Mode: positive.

{"spectrumId": "F1", "parentMz": 149.0961, "charge": "1+", "energy": 27.5, "peakList": [[65.0394,4],[91.0548,36,"C7H7+ (C3H6O lost)"],[93.0704,5,"C7H9+ (C3H4O lost)"],[105.0703,7,"C8H9+ (C2H4O lost)"],[107.0497,6,"C7H7O+ (C3H6 lost)"],[109.0652,48,"C7H9O+ (C3H4 lost)"],[121.0650,100,"C8H9O+ (C2H4 lost)"],[121.1012,9,"C9H13+ (CO lost)"],[122.0684,5],[149.0961,42,"precursor"]]}
ID: The ion is C10H13O+. Confidence 1.00.

{"spectrumId": "F2", "parentMz": 149.0962, "charge": "1+", "energy": 27.5, "peakList": [[65.0394,12,"C5H5+ (C5H8O lost)"],[91.0548,20,"C7H7+ (C3H6O lost)"],[93.0704,8,"C7H9+ (C3H4O lost)"],[103.0547,4,"C8H7+ (C2H6O lost)"],[109.0652,10,"C7H9O+ (C3H4 lost)"],[121.0288,15],[121.0650,100,"C8H9O+ (C2H4 lost)"],[121.1010,4,"C9H13+ (CO lost)"],[122.0682,5],[149.0962,25,"precursor"]]}
ID: The ion is C10H13O+. Confidence 1.00.

{"spectrumId": "F3", "parentMz": 149.1325, "charge": "1+", "energy": 27.5, "peakList": [[55.0551,12,"C4H7+ (C7H10 lost)"],[69.0707,21,"C5H9+ (C6H8 lost)"],[79.0549,21,"C6H7+ (C5H10 lost)"],[81.0706,38,"C6H9+ (C5H8 lost)"],[91.0548,19,"C7H7+ (C4H10 lost)"],[93.0704,100,"C7H9+ (C4H8 lost)"],[105.0700,9,"C8H9+ (C3H8 lost)"],[107.0859,68,"C8H11+ (C3H6 lost)"],[121.1013,33,"C9H13+ (C2H4 lost)"],[149.1326,58,"precursor"]]}
ID: The ion is C11H17+. Confidence 1.00.

{"spectrumId": "F4", "parentMz": 151.1481, "charge": "1+", "energy": 27.5, "peakList": [[57.0708,18,"C4H9+ (C7H10 lost)"],[67.0551,39,"C5H7+ (C6H12 lost)"],[81.0706,53,"C6H9+ (C5H10 lost)"],[93.0704,13,"C7H9+ (C4H10 lost)"],[95.0861,100,"C7H11+ (C4H8 lost)"],[107.0859,16,"C8H11+ (C3H8 lost)"],[109.0653,15],[109.1015,91,"C8H13+ (C3H6 lost)"],[123.1171,15,"C9H15+ (C2H4 lost)"],[151.1481,28,"precursor"]]}
ID: The ion is C11H19+. Confidence 1.00.

{"spectrumId": "F5", "parentMz": 154.0862, "charge": "1+", "energy": 27.5, "peakList": [[56.9656,21],[72.9378,16],[90.9482,6],[91.0547,23,"C7H7+ (CH5NO2 lost)"],[111.0445,6,"C6H7O2+ (C2H5N lost)"],[113.9639,10],[119.0493,15,"C8H7O+ (H2O + NH3 lost)"],[131.9743,15],[137.0596,100,"C8H9O2+ (NH3 lost)"],[150.0072,11]]}
ID: The ion is C8H12NO2+. Confidence 1.00.

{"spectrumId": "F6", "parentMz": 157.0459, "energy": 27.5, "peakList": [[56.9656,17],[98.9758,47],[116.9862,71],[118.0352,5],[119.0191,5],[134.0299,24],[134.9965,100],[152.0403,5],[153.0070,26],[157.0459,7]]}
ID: Unassigned.

{"spectrumId": "F7", "parentMz": 158.0812, "charge": "1+", "energy": 27.5, "peakList": [[94.0656,15,"C6H8N+ (CH2O2 + H2O lost)"],[95.0736,4],[96.0449,15,"C5H6NO+ (C2H6O2 lost)"],[96.0813,6,"C6H10N+ (CH2O3 lost)"],[98.0605,11,"C5H8NO+ (C2H4O2 lost)"],[98.9758,5],[114.0553,18,"C5H8NO2+ (C2H4O lost)"],[122.0602,5,"C7H8NO+ (2 H2O lost)"],[140.0706,100,"C7H10NO2+ (H2O lost)"],[158.0812,40,"precursor"]]}
ID: Ion C7H12NO3+, likely [M+H]+ of C7H11NO3; structure open. Confidence 0.76.

{"spectrumId": "F8", "parentMz": 160.0969, "charge": "1+", "energy": 27.5, "peakList": [[55.0551,18,"C4H7+"],[56.0503,6,"C3H6N+"],[56.9655,2],[69.0707,30,"C5H9+ (C2H5NO3 lost)"],[96.0813,100,"C6H10N+ (CH2O2 + H2O lost)"],[97.0843,2],[114.0916,44,"C6H12NO+ (CH2O2 lost)"],[119.0193,3],[142.0863,22,"C7H12NO2+ (H2O lost)"],[160.0969,51,"precursor"]]}
ID: Ion C7H14NO3+, likely [M+H]+ of C7H13NO3; structure open. Confidence 0.97.
Candidates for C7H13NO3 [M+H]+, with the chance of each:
5-hydroxy-6-methylpiperidine-2-carboxylic acid, CC1NC(C(=O)O)CCC1O (0.06)
3-hydroxy-6-methylpiperidine-2-carboxylic acid, CC1CCC(O)C(C(=O)O)N1 (0.04)
7-hydroxyazepane-2-carboxylic acid, O=C(O)C1CCCCC(O)N1 (0.03)
other (0.87)

{"spectrumId": "F9", "parentMz": 160.0969, "charge": "1+", "energy": 27.5, "peakList": [[55.0551,18,"C4H7+"],[56.0503,6,"C3H6N+"],[56.9655,2],[69.0707,30,"C5H9+ (C2H5NO3 lost)"],[96.0813,100,"C6H10N+ (CH2O2 + H2O lost)"],[97.0843,2],[114.0916,44,"C6H12NO+ (CH2O2 lost)"],[119.0193,3],[142.0863,22,"C7H12NO2+ (H2O lost)"],[160.0969,51,"precursor"]]}
ID: Ion C7H14NO3+, likely [M+H]+ of C7H13NO3; structure open. Confidence 0.97.
Candidates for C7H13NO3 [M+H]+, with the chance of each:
5-hydroxy-6-methylpiperidine-2-carboxylic acid, CC1NC(C(=O)O)CCC1O (0.06)
3-hydroxy-6-methylpiperidine-2-carboxylic acid, CC1CCC(O)C(C(=O)O)N1 (0.04)
7-hydroxyazepane-2-carboxylic acid, O=C(O)C1CCCCC(O)N1 (0.03)
other (0.87)

{"spectrumId": "F10", "parentMz": 161.0597, "charge": "1+", "energy": 27.5, "peakList": [[55.0187,5,"C3H3O+"],[79.0549,17,"C6H7+ (C4H2O2 lost)"],[95.0496,4,"C6H7O+ (C4H2O lost)"],[103.0547,23,"C8H7+ (C2H2O2 lost)"],[105.0703,100,"C8H9+ (C2O2 lost)"],[115.0545,26,"C9H7+ (CH2O2 lost)"],[118.0416,18,"C8H6O+•"],[131.0491,5,"C9H7O+ (CH2O lost)"],[133.0649,62,"C9H9O+ (CO lost)"],[161.0598,15,"precursor"]]}
ID: The ion is C10H9O2+. Confidence 1.00.
Candidates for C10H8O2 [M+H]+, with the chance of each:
Viburtinal, Cc1cocc2c(C=O)ccc1-2 (0.09)
3-methyl-1-benzofuran-7-carbaldehyde, Cc1coc2c(C=O)cccc12 (0.04)
other (0.87)

{"spectrumId": "F11", "parentMz": 161.1325, "charge": "1+", "energy": 27.5, "peakList": [[79.0549,3],[91.0548,15,"C7H7+ (C5H10 lost)"],[105.0703,100,"C8H9+ (C4H8 lost)"],[106.0733,3],[119.0857,50,"C9H11+ (C3H6 lost)"],[121.1013,14,"C9H13+ (C3H4 lost)"],[131.0856,4,"C10H11+ (C2H6 lost)"],[133.0647,3],[133.1012,94,"C10H13+ (C2H4 lost)"],[161.1324,50,"precursor"]]}
ID: The ion is C12H17+. Confidence 1.00.

{"spectrumId": "F12", "parentMz": 161.1326, "charge": "1+", "energy": 27.5, "peakList": [[55.0551,5,"C4H7+"],[69.0707,6,"C5H9+ (C7H8 lost)"],[81.0706,5,"C6H9+ (C6H8 lost)"],[91.0548,12,"C7H7+ (C5H10 lost)"],[93.0703,3],[105.0703,76,"C8H9+ (C4H8 lost)"],[119.0858,100,"C9H11+ (C3H6 lost)"],[133.1014,24,"C10H13+ (C2H4 lost)"],[159.1171,3],[161.1326,98,"precursor"]]}
ID: The ion is C12H17+. Confidence 0.99.

{"spectrumId": "F13", "parentMz": 165.0546, "charge": "1+", "energy": 27.5, "peakList": [[91.0548,17,"C7H7+ (C2H2O3 lost)"],[119.0494,41,"C8H7O+ (CH2O2 lost)"],[147.0441,100,"C9H7O2+ (H2O lost)"],[148.0473,2]]}
ID: The ion is C9H9O3+. Confidence 1.00.

{"spectrumId": "F14", "parentMz": 165.0546, "charge": "1+", "energy": 27.5, "peakList": [[91.0548,19,"C7H7+ (C2H2O3 lost)"],[119.0494,44,"C8H7O+ (CH2O2 lost)"],[147.0441,100,"C9H7O2+ (H2O lost)"],[148.0473,2]]}
ID: The ion is C9H9O3+. Confidence 1.00.

{"spectrumId": "F15", "parentMz": 165.0547, "charge": "1+", "energy": 27.5, "peakList": [[91.0548,19,"C7H7+ (C2H2O3 lost)"],[119.0494,42,"C8H7O+ (CH2O2 lost)"],[147.0441,100,"C9H7O2+ (H2O lost)"],[148.0475,3],[165.0548,3,"precursor"]]}
ID: p-coumaric acid, C9H8O3, [M+H]+, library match (level 2). SMILES O=C(O)C=Cc1ccc(O)cc1 Could also be 3-hydroxycinnamic acid (O=C(O)C=Cc1cccc(O)c1).

{"spectrumId": "F16", "parentMz": 165.0547, "charge": "1+", "energy": 27.5, "peakList": [[91.0548,20,"C7H7+ (C2H2O3 lost)"],[119.0194,3],[119.0494,43,"C8H7O+ (CH2O2 lost)"],[137.0595,2],[142.0347,2],[147.0441,100,"C9H7O2+ (H2O lost)"],[165.0551,3,"precursor"]]}
ID: Putatively p-coumaric acid (C9H8O3, [M+H]+): O=C(O)C=Cc1ccc(O)cc1 Ambiguous: 3-hydroxycinnamic acid (O=C(O)C=Cc1cccc(O)c1) fits too.

{"spectrumId": "F17", "parentMz": 166.0863, "charge": "1+", "energy": 27.5, "peakList": [[93.0704,2,"C7H9+ (C2H3NO2 lost)"],[103.0546,10,"C8H7+ (CH5NO2 lost)"],[107.0496,3,"C7H7O+ (C2H5NO lost)"],[120.0810,100,"C8H10N+ (CH2O2 lost)"],[121.0844,3],[131.0493,2,"C9H7O+ (H2O + NH3 lost)"],[166.0863,2,"precursor"]]}
ID: [M+H]+, C9H11NO2, NC(Cc1ccccc1)C(=O)O, Phenylalanine [level 2].

{"spectrumId": "F18", "parentMz": 167.0702, "charge": "1+", "energy": 27.5, "peakList": [[78.0471,11],[79.0549,5,"C6H7+ (C3H4O3 lost)"],[95.0498,2,"C6H7O+ (C3H4O2 lost)"],[106.0418,5,"C7H6O+•"],[107.0497,5,"C7H7O+ (C2H4O2 lost)"],[123.0443,21,"C7H7O2+ (C2H4O lost)"],[124.0521,7,"C7H8O2+•"],[151.0388,3,"C8H7O3+ (CH4 lost)"],[152.0467,5,"C8H8O3+•"],[167.0703,100,"precursor"]]}
ID: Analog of 4-Allylpyrocatechol (C=CCc1ccc(O)c(O)c1); mass difference +15.9949, +O. Likely C9H10O3, observed as [M+H]+. The link is tentative.

{"spectrumId": "F19", "parentMz": 167.0703, "charge": "1+", "energy": 27.5, "peakList": [[78.0471,10,"C6H6+•"],[79.0549,7,"C6H7+ (C3H4O3 lost)"],[81.0706,15,"C6H9+ (C3H2O3 lost)"],[87.0446,8,"C4H7O2+ (C5H4O lost)"],[95.0860,6,"C7H11+ (C2O3 lost)"],[121.1014,8],[123.0443,19,"C7H7O2+ (C2H4O lost)"],[124.0522,7,"C7H8O2+•"],[152.0468,5,"C8H8O3+•"],[167.0704,100,"precursor"]]}
ID: The ion is C9H11O3+. Confidence 1.00.

{"spectrumId": "F20", "parentMz": 167.1067, "charge": "1+", "energy": 27.5, "peakList": [[79.0549,30,"C6H7+ (C4H8O2 lost)"],[91.0548,28,"C7H7+ (C3H8O2 lost)"],[93.0704,21,"C7H9+ (C3H6O2 lost)"],[107.0859,100,"C8H11+ (C2H4O2 lost)"],[109.0651,18,"C7H9O+ (C3H6O lost)"],[121.0651,15,"C8H9O+ (C2H6O lost)"],[121.1014,15,"C9H13+ (CH2O2 lost)"],[125.0962,33,"C8H13O+ (C2H2O lost)"],[149.0961,19,"C10H13O+ (H2O lost)"],[167.1067,30,"precursor"]]}
ID: Ion C10H15O2+, likely [M+H]+ of C10H14O2; structure open. Confidence 0.91.
Candidates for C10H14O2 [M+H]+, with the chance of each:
[(E)-oct-2-en-4-ynyl] acetate, CCCC#CC=CCOC(C)=O (0.16)
[(2E,4Z)-2-methylhepta-2,4,6-trienyl] acetate, C=CC=CC=C(C)COC(C)=O (0.07)
6-methylhepta-2,4,6-trien-2-yl acetate, C=C(C)C=CC=C(C)OC(C)=O (0.05)
other (0.72)

{"spectrumId": "F21", "parentMz": 167.1067, "charge": "1+", "energy": 27.5, "peakList": [[79.0549,18,"C6H7+ (C4H8O2 lost)"],[91.0547,13,"C7H7+ (C3H8O2 lost)"],[93.0703,8,"C7H9+ (C3H6O2 lost)"],[105.0702,9,"C8H9+ (C2H6O2 lost)"],[107.0859,100,"C8H11+ (C2H4O2 lost)"],[109.0652,17,"C7H9O+ (C3H6O lost)"],[121.1014,13,"C9H13+ (CH2O2 lost)"],[125.0962,39,"C8H13O+ (C2H2O lost)"],[149.0961,17,"C10H13O+ (H2O lost)"],[167.1067,31,"precursor"]]}
ID: The ion is C10H15O2+. Confidence 1.00.

{"spectrumId": "F22", "parentMz": 168.0657, "charge": "1+", "energy": 27.5, "peakList": [[56.9656,42],[81.0342,19,"C5H5O+ (C3H5NO2 lost)"],[107.0495,100,"C7H7O+ (CH3NO2 lost)"],[109.0288,27,"C6H5O2+ (C2H5NO lost)"],[116.9862,10],[122.0603,10,"C7H8NO+ (CH2O2 lost)"],[126.0551,13,"C6H8NO2+ (C2H2O lost)"],[141.0547,14,"C7H9O3+ (HCN lost)"],[150.0550,22,"C8H8NO2+ (H2O lost)"],[168.0652,16,"precursor"]]}
ID: Ion C8H10NO3+, likely [M+H]+ of C8H9NO3; structure open. Confidence 0.92.

{"spectrumId": "F23", "parentMz": 168.0657, "charge": "1+", "energy": 27.5, "peakList": [[56.9656,42],[81.0342,19,"C5H5O+ (C3H5NO2 lost)"],[107.0495,100,"C7H7O+ (CH3NO2 lost)"],[109.0288,27,"C6H5O2+ (C2H5NO lost)"],[116.9862,10],[122.0603,10,"C7H8NO+ (CH2O2 lost)"],[126.0551,13,"C6H8NO2+ (C2H2O lost)"],[141.0547,14,"C7H9O3+ (HCN lost)"],[150.0550,22,"C8H8NO2+ (H2O lost)"],[168.0652,16,"precursor"]]}
ID: Ion C8H10NO3+, likely [M+H]+ of C8H9NO3; structure open. Confidence 0.92.

{"spectrumId": "F24", "parentMz": 169.1222, "charge": "1+", "energy": 27.5, "peakList": [[67.0551,8,"C5H7+"],[69.0707,2],[81.0706,9,"C6H9+ (C4H8O2 lost)"],[107.0860,5,"C8H11+ (C2H6O2 lost)"],[109.1015,100,"C8H13+ (C2H4O2 lost)"],[110.1049,2],[123.1171,9,"C9H15+ (CH2O2 lost)"],[141.0545,4],[151.1118,6,"C10H15O+ (H2O lost)"],[169.1223,4,"precursor"]]}
ID: The ion is C10H17O2+. Confidence 1.00.

{"spectrumId": "F25", "parentMz": 169.1223, "charge": "1+", "energy": 27.5, "peakList": [[67.0550,7,"C5H7+"],[81.0706,6,"C6H9+ (C4H8O2 lost)"],[107.0859,5,"C8H11+ (C2H6O2 lost)"],[109.1015,100,"C8H13+ (C2H4O2 lost)"],[110.1048,3],[123.1171,5,"C9H15+ (CH2O2 lost)"],[141.0548,2],[169.1221,3,"precursor"]]}
ID: The ion is C10H17O2+. Confidence 1.00.

{"spectrumId": "F26", "parentMz": 171.1380, "charge": "1+", "energy": 27.5, "peakList": [[67.0550,8,"C5H7+"],[69.0707,7,"C5H9+"],[72.0451,6],[89.0716,6],[93.0705,9,"C7H9+ (C3H10O2 lost)"],[107.0857,11,"C8H11+ (C2H8O2 lost)"],[109.1015,100,"C8H13+ (C2H6O2 lost)"],[128.0235,5],[135.1169,14,"C10H15+ (2 H2O lost)"],[153.1274,9,"C10H17O+ (H2O lost)"]]}
ID: Ion C10H19O2+, likely [M+H]+ of C10H18O2; structure open. Likely class: Lactones. Confidence 0.96.

{"spectrumId": "F27", "parentMz": 174.0762, "charge": "1+", "energy": 27.5, "peakList": [[57.0344,11,"C3H5O+"],[60.0452,41,"C2H6NO+"],[69.0342,16,"C4H5O+"],[84.0450,35,"C4H6NO+ (C3H6O3 lost)"],[85.0291,16,"C4H5O2+ (C3H7NO2 lost)"],[96.0449,15,"C5H6NO+ (C2H6O3 lost)"],[97.0289,84,"C5H5O2+ (C2H7NO2 lost)"],[114.0553,38,"C5H8NO2+ (C2H4O2 lost)"],[119.0858,14],[174.0763,100,"precursor"]]}
ID: The ion is C7H12NO4+. Confidence 1.00.

{"spectrumId": "F28", "parentMz": 174.0762, "charge": "1+", "energy": 27.5, "peakList": [[57.0344,10,"C3H5O+"],[60.0452,43,"C2H6NO+"],[69.0343,13,"C4H5O+"],[84.0451,27,"C4H6NO+ (C3H6O3 lost)"],[85.0290,13,"C4H5O2+ (C3H7NO2 lost)"],[96.0449,12,"C5H6NO+ (C2H6O3 lost)"],[97.0289,85,"C5H5O2+ (C2H7NO2 lost)"],[102.0553,8,"C4H8NO2+ (C3H4O2 lost)"],[114.0552,35,"C5H8NO2+ (C2H4O2 lost)"],[174.0762,100,"precursor"]]}
ID: The ion is C7H12NO4+. Confidence 1.00.

{"spectrumId": "F29", "parentMz": 175.0754, "charge": "1+", "energy": 27.5, "peakList": [[91.0548,32,"C7H7+ (C4H4O2 lost)"],[115.0545,25,"C9H7+ (C2H4O2 lost)"],[117.0702,20,"C9H9+ (C2H2O2 lost)"],[119.0858,45,"C9H11+ (C2O2 lost)"],[128.0622,16,"C10H8+•"],[129.0701,13,"C10H9+ (CH2O2 lost)"],[132.0571,46,"C9H8O+•"],[147.0804,43,"C10H11O+ (CO lost)"],[160.0519,40,"C10H8O2+•"],[175.0754,100,"precursor"]]}
ID: The ion is C11H11O2+. Confidence 1.00.
Candidates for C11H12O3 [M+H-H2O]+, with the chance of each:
2-methoxy-6-[(E)-prop-1-enyl]benzoic acid, CC=Cc1cccc(OC)c1C(=O)O (0.08)
5-methoxy-1,2-dihydronaphthalene-1,2-diol, COc1cccc2c1C=CC(O)C2O (0.06)
4-hydroxy-5-methoxy-3,4-dihydro-2H-naphthalen-1-one, COc1cccc2c1C(O)CCC2=O (0.04)
Dehydrozingerone, COc1cc(C=CC(C)=O)ccc1O (0.04)
other (0.78)

{"spectrumId": "F30", "parentMz": 175.0754, "charge": "1+", "energy": 27.5, "peakList": [[98.9846,7],[115.0545,37,"C9H7+ (C2H4O2 lost)"],[117.0702,8,"C9H9+ (C2H2O2 lost)"],[119.0858,6,"C9H11+ (C2O2 lost)"],[132.0570,7,"C9H8O+•"],[133.1012,5],[143.0492,11,"C10H7O+ (CH4O lost)"],[144.0571,9,"C10H8O+•"],[160.0519,62,"C10H8O2+•"],[175.0754,100,"precursor"]]}
ID: The ion is C11H11O2+. Confidence 1.00.

{"spectrumId": "F31", "parentMz": 175.1481, "charge": "1+", "energy": 27.5, "peakList": [[69.0707,7,"C5H9+"],[81.0705,7,"C6H9+ (C7H10 lost)"],[91.0548,10,"C7H7+ (C6H12 lost)"],[95.0862,4,"C7H11+ (C6H8 lost)"],[98.9847,11],[105.0703,20,"C8H9+ (C5H10 lost)"],[119.0858,40,"C9H11+ (C4H8 lost)"],[133.1013,100,"C10H13+ (C3H6 lost)"],[147.1169,6,"C11H15+ (C2H4 lost)"],[175.1482,45,"precursor"]]}
ID: The ion is C13H19+. Confidence 1.00.
Candidates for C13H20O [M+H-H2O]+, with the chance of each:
2,5,5-trimethyl-1,3,6,7-tetrahydronaphthalen-2-ol, CC1(O)CC=C2C(=CCCC2(C)C)C1 (0.12)
CC1=CC2=CC(O)CC(C)(C)C2CC1 (in silico) (0.03)
other (0.85)

{"spectrumId": "F32", "parentMz": 175.1482, "charge": "1+", "energy": 27.5, "peakList": [[69.0707,16,"C5H9+"],[81.0706,10,"C6H9+ (C7H10 lost)"],[91.0548,9,"C7H7+ (C6H12 lost)"],[95.0861,10,"C7H11+ (C6H8 lost)"],[98.9846,7],[105.0703,21,"C8H9+ (C5H10 lost)"],[119.0858,70,"C9H11+ (C4H8 lost)"],[133.1013,65,"C10H13+ (C3H6 lost)"],[147.1169,11,"C11H15+ (C2H4 lost)"],[175.1482,100,"precursor"]]}
ID: The ion is C13H19+. Confidence 1.00.
Candidates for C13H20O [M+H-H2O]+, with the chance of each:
2,5,5-trimethyl-1,3,6,7-tetrahydronaphthalen-2-ol, CC1(O)CC=C2C(=CCCC2(C)C)C1 (0.12)
CC1=CC2=CC(O)CC(C)(C)C2CC1 (in silico) (0.03)
other (0.85)

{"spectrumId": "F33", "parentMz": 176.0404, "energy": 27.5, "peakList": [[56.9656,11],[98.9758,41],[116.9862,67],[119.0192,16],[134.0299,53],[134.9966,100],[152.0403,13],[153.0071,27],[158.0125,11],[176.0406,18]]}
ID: No confident match or formula.

{"spectrumId": "F34", "parentMz": 176.1434, "charge": "1+", "energy": 27.5, "peakList": [[68.0502,12,"C4H6N+"],[69.0706,21,"C5H9+"],[79.0549,26,"C6H7+ (C6H11N lost)"],[91.0547,19,"C7H7+ (C5H11N lost)"],[93.0704,65,"C7H9+ (C5H9N lost)"],[107.0859,56,"C8H11+ (C4H7N lost)"],[108.0811,17,"C7H10N+ (C5H8 lost)"],[119.0858,21,"C9H11+ (C3H7N lost)"],[135.1168,45,"C10H15+ (C2H3N lost)"],[176.1433,100,"precursor"]]}
ID: The ion is C12H18N+. Confidence 0.97.

{"spectrumId": "F35", "parentMz": 177.0910, "charge": "1+", "energy": 27.5, "peakList": [[91.0548,3,"C7H7+ (C4H6O2 lost)"],[115.0545,2,"C9H7+ (C2H6O2 lost)"],[116.0625,2,"C9H8+•"],[117.0702,9,"C9H9+ (C2H4O2 lost)"],[121.0650,3,"C8H9O+ (C3H4O lost)"],[133.0648,2,"C9H9O+ (C2H4O lost)"],[134.0729,3,"C9H10O+•"],[144.0569,2,"C10H8O+•"],[162.0676,11,"C10H10O2+•"],[177.0910,100,"precursor"]]}
ID: The ion is C11H13O2+. Confidence 1.00.

{"spectrumId": "F36", "parentMz": 179.0702, "charge": "1+", "energy": 27.5, "peakList": [[55.0187,13,"C3H3O+"],[91.0548,34,"C7H7+ (C3H4O3 lost)"],[95.0496,18,"C6H7O+ (C4H4O2 lost)"],[105.0703,26,"C8H9+ (C2H2O3 lost)"],[119.0494,43,"C8H7O+ (C2H4O2 lost)"],[123.0442,98,"C7H7O2+ (C3H4O lost)"],[147.0441,62,"C9H7O2+ (CH4O lost)"],[151.0753,50,"C9H11O2+ (CO lost)"],[161.0597,22,"C10H9O2+ (H2O lost)"],[179.0703,100,"precursor"]]}
ID: Ion C10H11O3+, likely [M+H]+ of C10H10O3; structure open. Confidence 0.85.

{"spectrumId": "F37", "parentMz": 179.0702, "charge": "1+", "energy": 27.5, "peakList": [[55.0187,18,"C3H3O+"],[91.0548,56,"C7H7+ (C3H4O3 lost)"],[105.0703,15,"C8H9+ (C2H2O3 lost)"],[119.0494,85,"C8H7O+ (C2H4O2 lost)"],[124.0523,11,"C7H8O2+•"],[133.0649,15,"C9H9O+ (CH2O2 lost)"],[137.0598,26,"C8H9O2+ (C2H2O lost)"],[147.0441,100,"C9H7O2+ (CH4O lost)"],[161.0599,31,"C10H9O2+ (H2O lost)"],[179.0705,50,"precursor"]]}
ID: The ion is C10H11O3+. Confidence 1.00.

{"spectrumId": "F38", "parentMz": 180.1383, "charge": "1+", "energy": 27.5, "peakList": [[55.0551,6,"C4H7+"],[68.0502,6,"C4H6N+"],[98.9758,6],[110.0604,69,"C6H8NO+ (C5H10 lost)"],[116.9861,7],[124.0758,13,"C7H10NO+ (C4H8 lost)"],[134.9965,5],[163.0388,7],[163.1356,5],[180.1382,100,"precursor"]]}
ID: The ion is C11H18NO+. Confidence 0.99.

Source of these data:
Organism listed for the study: Michelia maudiae
Acquired on: Q Exactive
Study: Reference metabolome of Michelia maudiae, several tissues, redundant spectra removed
